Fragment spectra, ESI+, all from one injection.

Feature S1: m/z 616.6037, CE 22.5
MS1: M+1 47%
53.058;3
124.994;3
143.028;3
236.064;3
238.253;5 "C16H32N+"
250.253;100 "C17H32N+"
252.269;6 "C17H34N+"
264.268;81 "C18H34N+"
268.264;17 "C17H34NO+"
282.280;14 "C18H36NO+"
367.703;3
402.808;15
420.815;26
500.778;5
593.468;4
598.588;4
611.316;5
616.601;19 "C41H78NO2+ (precursor)"
The ion is C41H78NO2+. Class: Sphingolipids. It comes off at 11.0 min.

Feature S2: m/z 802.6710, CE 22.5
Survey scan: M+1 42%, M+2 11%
81.031;1
102.063;1
124.861;1
184.073;100 "C5H15NO4P+"
185.077;3
189.893;1
802.663;5 "C46H93NO7P+ (precursor)"
ether phosphatidylcholine; PC O-38:1; C46H92NO7P; [M+H]+. It comes off at 11.0 min.

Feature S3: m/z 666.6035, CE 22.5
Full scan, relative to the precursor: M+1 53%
57.070;1
83.086;3
95.086;3
109.101;2
111.117;2
120.949;1
137.113;1
265.251;2
270.064;2
293.282;3
339.289;36 "C21H39O3+"
367.321;43 "C23H43O3+"
631.566;100 "C41H75O4+"
Lipid: DG 18:1_20:1 (C41H76O5, [M+NH4]+). It comes off at 11.2 min.

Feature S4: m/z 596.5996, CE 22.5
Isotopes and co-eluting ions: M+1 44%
60.045;3
88.112;3
97.101;1 "C7H13+"
106.143;1
211.845;1
266.285;10 "C18H36N+"
284.294;26 "C18H38NO+"
302.305;6 "C18H40NO2+"
312.326;10 "C20H42NO+"
534.380;1
560.574;5 "C38H74NO+"
578.587;100 "C38H76NO2+"
578.666;1
596.599;10 "C38H78NO3+ (precursor)"
Lipid Cer 38:0;O2 (C38H77NO3, [M+H]+), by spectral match. Belongs to ceramide. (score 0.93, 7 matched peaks). It comes off at 10.9 min.

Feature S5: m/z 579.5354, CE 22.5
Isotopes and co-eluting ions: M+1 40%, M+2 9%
57.070;15 "C4H9+"
67.054;2 "C5H7+"
69.070;3 "C5H9+"
71.086;17 "C5H11+"
81.070;11 "C6H9+"
83.085;10 "C6H11+"
85.101;11 "C6H13+"
95.085;14 "C7H11+"
97.101;8 "C7H13+"
109.101;12 "C8H13+"
111.117;3 "C8H15+"
123.117;6 "C9H15+"
137.132;3 "C10H17+"
139.149;2 "C10H19+"
147.030;2
151.148;2 "C11H19+"
239.237;6 "C16H31O+"
267.269;6 "C18H35O+"
284.889;2
448.115;1
459.906;2
579.535;100 "C37H71O4+ (precursor)"
The ion is C37H71O4+. Class: Glycerolipids. It comes off at 11.2 min.

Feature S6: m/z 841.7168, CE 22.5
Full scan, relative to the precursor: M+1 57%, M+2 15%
88.966;1
113.900;1
184.073;100 "C5H15NO4P+"
224.240;1
244.986;1
288.002;1
784.469;1
SM 44:2;O2, C49H97N2O6P, [M+H]+; sphingomyelin by its class-specific fragments. It comes off at 11.1 min.

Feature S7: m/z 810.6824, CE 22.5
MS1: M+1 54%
123.159;3
184.074;13
188.983;4
252.269;14 "C17H34N+"
264.269;100 "C18H34N+"
282.278;4 "C18H36NO+"
556.843;4
605.033;4
618.617;8 "C41H80NO2+"
630.618;41 "C42H80NO2+"
632.629;17 "C46H80+•"
648.627;6 "C42H82NO3+"
Level 3: HexCer 18:1;O2/24:1 | C48H91NO8 | [M+H]+. It comes off at 11.3 min.

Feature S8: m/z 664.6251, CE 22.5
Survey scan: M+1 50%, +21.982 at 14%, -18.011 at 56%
67.054;2
81.070;3
95.086;3
97.101;2
109.102;2
121.101;2
135.116;3
205.196;3
211.205;2
252.269;20 "C17H34N+"
264.240;2
264.268;100 "C18H34N+"
271.242;9 "C20H31+"
282.280;16 "C18H36NO+"
289.253;10 "C20H33O+"
341.305;62 "C21H41O3+"
363.289;4
552.336;3
616.600;11 "C41H78NO2+"
628.600;20 "C42H78NO2+"
629.543;14
646.611;11 "C42H80NO3+"
Ion C42H82NO4+, likely [M+H]+ of C42H81NO4; structure open. It comes off at 11.0 min.

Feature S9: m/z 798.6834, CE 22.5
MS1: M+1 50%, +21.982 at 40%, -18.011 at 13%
250.252;5 "C17H32N+"
252.269;5 "C17H34N+"
264.245;2
264.268;100 "C18H34N+"
278.285;6 "C19H36N+"
282.279;7 "C18H36NO+"
296.293;2
510.317;1
556.027;1
588.609;2
600.612;11
602.618;2
618.618;29 "C41H80NO2+"
780.673;17 "C47H90NO7+"
Head-group and chain ions give hexosylceramide: HexCer 18:1;O2/23:0, C47H91NO8, [M+H]+. It comes off at 11.1 min.

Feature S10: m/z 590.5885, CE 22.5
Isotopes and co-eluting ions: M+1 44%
51.004;2
100.928;2
236.238;14 "C16H30N+"
238.254;10 "C16H32N+"
250.253;100 "C17H32N+"
252.270;4
264.268;45 "C18H34N+"
268.264;16 "C17H34NO+"
278.284;4
282.279;4
412.437;2
572.417;3
572.576;3
590.588;17 "C39H76NO2+ (precursor)"
The ion is C39H76NO2+. Class: Sphingolipids. It comes off at 11.0 min.

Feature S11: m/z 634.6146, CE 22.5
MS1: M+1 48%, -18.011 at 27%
60.045;1
91.064;1
94.129;1
121.101;1
236.238;2
238.253;6 "C16H32N+"
250.253;100 "C17H32N+"
252.269;6 "C17H34N+"
264.240;2
264.268;92 "C18H34N+"
268.263;13 "C17H34NO+"
282.279;12 "C18H36NO+"
401.752;1
407.946;1
409.813;1
533.992;1
586.595;3
598.591;12 "C41H76NO+"
616.603;30 "C41H78NO2+"
[M+H]+ of Cer 41:2;O2, C41H79NO3 (rule-based lipid annotation). It comes off at 11.0 min.

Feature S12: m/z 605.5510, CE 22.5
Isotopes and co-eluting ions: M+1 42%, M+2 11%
57.070;3 "C4H9+"
67.055;3 "C5H7+"
69.070;4 "C5H9+"
71.086;5 "C5H11+"
81.070;11 "C6H9+"
83.086;5 "C6H11+"
85.102;8 "C6H13+"
85.964;2
95.086;14 "C7H11+"
97.101;9 "C7H13+"
109.101;4 "C8H13+"
111.117;2 "C8H15+"
123.117;4 "C9H15+"
161.011;2
283.001;2
293.285;4 "C20H37O+"
335.407;3
518.831;2
523.806;2
605.551;100 "C39H73O4+ (precursor)"
The ion is C39H73O4+. It comes off at 11.2 min.

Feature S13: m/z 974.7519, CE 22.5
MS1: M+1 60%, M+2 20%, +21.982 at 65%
81.112;3
161.839;3
252.270;5 "C17H34N+"
264.269;100 "C18H34N+"
282.280;15 "C18H36NO+"
292.301;4 "C20H38N+"
350.799;3
380.855;3
395.875;3
440.916;3
602.621;5 "C41H80NO+"
614.624;19 "C42H80NO+"
632.634;79 "C42H82NO2+"
956.737;20 "C54H102NO12+"
Ion C54H104NO13+, likely [M+H]+ of C54H103NO13; structure open. Class: Sphingolipids. It comes off at 11.1 min.

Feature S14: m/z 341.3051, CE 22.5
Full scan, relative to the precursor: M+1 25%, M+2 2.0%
54.041;1
57.034;2 "C3H5O+"
57.070;9 "C4H9+"
67.054;1 "C5H7+"
71.086;13 "C5H11+"
81.070;3 "C6H9+"
83.085;3 "C6H11+"
85.101;8 "C6H13+"
95.085;8 "C7H11+"
97.101;2 "C7H13+"
109.101;6 "C8H13+"
111.117;1 "C8H15+"
115.967;1
124.912;1
150.106;2
166.142;1
285.279;3 "C18H37O2+"
341.305;100 "C21H41O3+ (precursor)"
The ion is C21H41O3+. May be an in-source fragment. It comes off at 11.2 min.

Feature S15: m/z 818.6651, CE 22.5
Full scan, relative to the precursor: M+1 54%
86.096;1
184.073;100 "C5H15NO4P+"
185.077;1
524.810;3
818.655;8 "C46H93NO8P+ (precursor)"
Ion C46H93NO8P+, likely [M+H]+ of C46H92NO8P; structure open. Class: Glycerophospholipids. It comes off at 11.1 min.

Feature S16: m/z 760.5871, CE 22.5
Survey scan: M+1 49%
57.017;1
88.112;2
184.073;100 "C5H15NO4P+"
551.767;2
619.601;10 "C41H79O3+"
756.628;2
760.581;11 "C42H83NO8P+ (precursor)"
phosphatidylcholine; PC 34:1; C42H82NO8P; [M+H]+. It comes off at 11.2 min.

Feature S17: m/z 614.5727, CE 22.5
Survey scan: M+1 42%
57.070;3
71.086;4
81.070;2
83.086;2
85.101;3
95.086;4
97.101;3
109.102;2
123.117;2
239.237;4 "C16H31O+"
267.269;2
313.274;39 "C19H37O3+"
341.305;32 "C21H41O3+"
579.535;100 "C37H71O4+"
Level 3: DG 16:0_18:0 | C37H72O5 | [M+NH4]+. It comes off at 11.2 min.

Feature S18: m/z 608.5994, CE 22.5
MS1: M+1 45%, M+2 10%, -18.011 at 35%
60.045;2
224.237;2
236.237;13 "C16H30N+"
238.253;7 "C16H32N+"
250.253;100 "C17H32N+"
252.268;3
254.247;2
264.268;36 "C18H34N+"
268.263;15 "C17H34NO+"
278.284;2
282.279;5 "C18H36NO+"
340.355;2
560.576;4
572.576;6 "C39H74NO+"
590.587;26 "C39H76NO2+"
Fragments are those of a ceramide. Mass fits Cer 39:1;O2, C39H77NO3, as [M+H]+. It comes off at 11.1 min.

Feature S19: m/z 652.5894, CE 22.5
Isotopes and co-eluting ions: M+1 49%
88.112;10 "C5H14N+"
102.128;6 "C6H16N+"
151.847;5
184.074;6
264.270;7 "C18H34N+"
281.320;5 "C20H41+"
339.289;66 "C21H39O3+"
353.306;53 "C22H41O3+"
617.550;100 "C40H73O4+"
634.601;6
647.169;5
DG 18:1_19:1, C40H74O5, [M+NH4]+; diacylglycerol by its class-specific fragments. Chain lengths come from the fragments; sn-positions and double-bond positions are open. It comes off at 10.9 min.

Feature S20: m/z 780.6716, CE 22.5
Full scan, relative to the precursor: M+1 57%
58.020;4
74.984;4
87.924;5
102.128;9 "C6H16N+"
121.874;4
178.911;4
252.268;6 "C17H34N+"
264.269;100 "C18H34N+"
282.279;8 "C18H36NO+"
600.610;6 "C41H78NO+"
780.672;33 "C47H90NO7+ (precursor)"
Ion C47H90NO7+, likely [M+H-H2O]+ of C47H91NO8; structure open. Class: Sphingolipids. It comes off at 11.1 min.

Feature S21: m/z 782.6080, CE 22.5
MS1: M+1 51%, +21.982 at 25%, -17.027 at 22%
78.097;4
81.070;8 "C6H9+"
88.112;8 "C5H14N+"
95.085;5 "C7H11+"
205.195;10 "C15H25+"
271.243;8 "C20H31+"
335.332;7 "C23H43O+"
363.289;100 "C23H39O3+"
420.323;36 "C22H47NO4P+"
440.056;6
652.176;6
The ion is C45H85NO7P+. Class: Glycerophospholipids. It comes off at 10.9 min.

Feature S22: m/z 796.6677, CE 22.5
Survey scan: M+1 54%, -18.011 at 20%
88.112;11 "C5H14N+"
96.878;9
127.847;8
135.118;10
184.075;12
250.254;11 "C17H32N+"
252.270;18
264.268;100 "C18H34N+"
342.257;9
404.849;47
430.734;9
510.163;10
545.341;11
604.595;12 "C44H76+•"
616.602;74 "C41H78NO2+"
796.665;18 "C47H90NO8+ (precursor)"
Head-group and chain ions give hexosylceramide: HexCer 18:1;O2/23:1, C47H89NO8, [M+H]+. It comes off at 10.9 min.

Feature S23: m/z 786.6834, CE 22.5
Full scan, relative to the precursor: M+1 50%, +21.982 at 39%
60.045;2
71.999;1
184.074;30 "C9H12O4+•"
263.243;1
264.276;1
266.284;6 "C18H36N+"
284.294;14 "C18H38NO+"
302.306;5 "C18H40NO2+"
340.357;7 "C22H46NO+"
383.786;1
397.036;1
588.606;3
606.517;2
606.618;100 "C40H80NO2+"
624.629;30 "C40H82NO3+"
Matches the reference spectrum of HexCer 40:0;O2: C46H91NO8, ion [M+H]+. Belongs to hexosylceramide. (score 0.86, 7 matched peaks). It comes off at 11.0 min.

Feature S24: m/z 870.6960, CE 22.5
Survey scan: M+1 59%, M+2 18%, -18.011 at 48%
71.945;2
95.114;2
184.073;100 "C5H15NO4P+"
409.491;2
715.625;2
740.127;2
870.693;8 "C50H97NO8P+ (precursor)"
phosphatidylcholine; PC 42:2; C50H96NO8P; [M+H]+. It comes off at 11.1 min.

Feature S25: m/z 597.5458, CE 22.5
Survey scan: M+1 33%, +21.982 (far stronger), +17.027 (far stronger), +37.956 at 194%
57.070;11 "C4H9+"
71.086;13 "C5H11+"
81.070;4 "C6H9+"
83.086;8 "C6H11+"
85.079;2
85.101;11 "C6H13+"
88.112;2
95.086;11 "C7H11+"
97.101;5 "C7H13+"
109.101;9 "C8H13+"
111.117;3
123.117;3
239.236;8 "C16H31O+"
313.274;57 "C19H37O3+"
341.305;63 "C21H41O3+"
352.008;2
579.534;100 "C37H71O4+"
Tentative composition C37H73O5+. It comes off at 11.2 min.

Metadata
Sample origin: Homo sapiens
MS platform: Thermo Q Exactive Orbitrap
Study design: Monophasic lipid extraction was characterised in HepG2 cancer cells. Cells were treated with a desaturase inhibitor for 24 h and compared with untreated controls to see changes in lipid families.
Run details: material: HepG2 cells; time: 24 h; treatment: desaturase inhibitor; method: Reversed phase; Acquity CSH C18 (100 x 2.1mm, 1.7um); strain: HepG2
Title: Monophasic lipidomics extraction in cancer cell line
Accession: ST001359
